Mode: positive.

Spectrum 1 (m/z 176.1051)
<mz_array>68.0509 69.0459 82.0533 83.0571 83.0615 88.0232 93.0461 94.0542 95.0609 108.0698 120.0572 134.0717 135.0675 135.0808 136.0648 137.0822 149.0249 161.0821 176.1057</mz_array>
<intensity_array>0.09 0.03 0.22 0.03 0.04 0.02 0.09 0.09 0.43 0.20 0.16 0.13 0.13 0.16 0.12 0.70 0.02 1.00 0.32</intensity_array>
Ion formula C9H15NNaO+; adduct and structure open. Another ion of the same compound would help confirm this. Observed at 0.2 min.
Fragment ions: 176.1057: precursor; 135.0808: C9H11O+; 68.0509: C4H6N+

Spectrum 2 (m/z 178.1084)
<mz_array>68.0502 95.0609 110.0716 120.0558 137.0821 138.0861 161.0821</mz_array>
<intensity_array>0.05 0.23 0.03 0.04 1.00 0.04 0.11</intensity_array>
Ion formula C8H12N5+; adduct and structure open. Observed at 0.4 min.
Fragment ions: 161.0821: C8H9N4+; 137.0821: C6H9N4+; 120.0558: C6H6N3+; 95.0609: C5H7N2+; 68.0502: C4H6N+

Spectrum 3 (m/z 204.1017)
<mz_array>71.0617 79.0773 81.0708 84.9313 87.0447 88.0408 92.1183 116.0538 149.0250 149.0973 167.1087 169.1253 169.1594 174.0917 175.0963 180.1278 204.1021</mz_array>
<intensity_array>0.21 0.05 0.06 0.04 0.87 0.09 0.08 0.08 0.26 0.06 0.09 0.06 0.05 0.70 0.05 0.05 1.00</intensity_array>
Ion formula C12H14NO2+; adduct and structure open. Observed at 2.4 min.
Possible structures for C12H15NO3 [M+H-H2O]+ (probability): hydrocotarnine, COc1c2c(cc3c1OCO3)CCN(C)C2 (0.20); other (0.80)
Fragment ions: 204.1021: precursor; 174.0917: C11H12NO+; 149.0973: C10H13O+; 88.0408: C3H6NO2+; 87.0447: C4H7O2+; 81.0708: C6H9+

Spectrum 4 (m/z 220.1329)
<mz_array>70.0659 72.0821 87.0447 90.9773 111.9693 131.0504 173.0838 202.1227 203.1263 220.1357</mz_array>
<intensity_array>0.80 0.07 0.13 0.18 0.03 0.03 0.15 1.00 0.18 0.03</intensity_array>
C13H18NO2+; most likely C13H17NO2 as [M+H]+. No structure assigned. Observed at 4.2 min.
Fragment ions: 220.1357: precursor; 202.1227: C13H16NO+; 87.0447: C4H7O2+; 72.0821: C4H10N+; 70.0659: C4H8N+

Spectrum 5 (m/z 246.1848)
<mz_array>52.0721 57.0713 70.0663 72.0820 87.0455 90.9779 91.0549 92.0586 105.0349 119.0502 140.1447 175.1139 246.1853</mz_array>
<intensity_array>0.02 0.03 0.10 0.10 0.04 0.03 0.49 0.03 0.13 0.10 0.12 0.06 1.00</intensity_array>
Ion formula C16H24NO+; adduct and structure open. Class: Organooxygen compounds. Observed at 5.7 min.
Fragment ions: 246.1853: precursor; 175.1139: C12H15O+; 140.1447: C9H18N+; 119.0502: C8H7O+; 105.0349: C7H5O+; 91.0549: C7H7+; 72.0820: C4H10N+; 70.0663: C4H8N+; 57.0713: C4H9+

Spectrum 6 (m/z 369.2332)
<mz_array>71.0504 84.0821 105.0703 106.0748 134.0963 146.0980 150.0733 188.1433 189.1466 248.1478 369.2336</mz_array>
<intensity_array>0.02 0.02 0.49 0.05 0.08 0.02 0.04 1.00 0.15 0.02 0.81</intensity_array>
C23H30FN2O+; most likely C23H29FN2O as [M+H]+. No structure assigned. Observed at 7.7 min.
Fragment ions: 369.2336: precursor; 188.1433: C13H18N+; 150.0733: C9H9FN+; 134.0963: C9H12N+

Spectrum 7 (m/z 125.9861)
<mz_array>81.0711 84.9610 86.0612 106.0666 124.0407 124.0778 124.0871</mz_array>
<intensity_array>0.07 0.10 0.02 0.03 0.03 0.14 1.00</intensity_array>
No annotation. Observed at 8.5 min.

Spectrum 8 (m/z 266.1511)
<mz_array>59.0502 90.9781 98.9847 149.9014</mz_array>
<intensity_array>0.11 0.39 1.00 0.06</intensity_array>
Ion formula C13H25KNO2+; adduct and structure open. Another ion of the same compound would help confirm this. Observed at 9.6 min.
Fragment ions: 98.9847: C2H4KO2+; 59.0502: C3H7O+

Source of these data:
Organism listed for the study: Law enforcement seizures, Powder
Study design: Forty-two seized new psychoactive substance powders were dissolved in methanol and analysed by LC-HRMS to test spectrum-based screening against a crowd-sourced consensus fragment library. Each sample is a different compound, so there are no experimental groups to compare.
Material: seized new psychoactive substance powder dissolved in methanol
Extract: methanol
Data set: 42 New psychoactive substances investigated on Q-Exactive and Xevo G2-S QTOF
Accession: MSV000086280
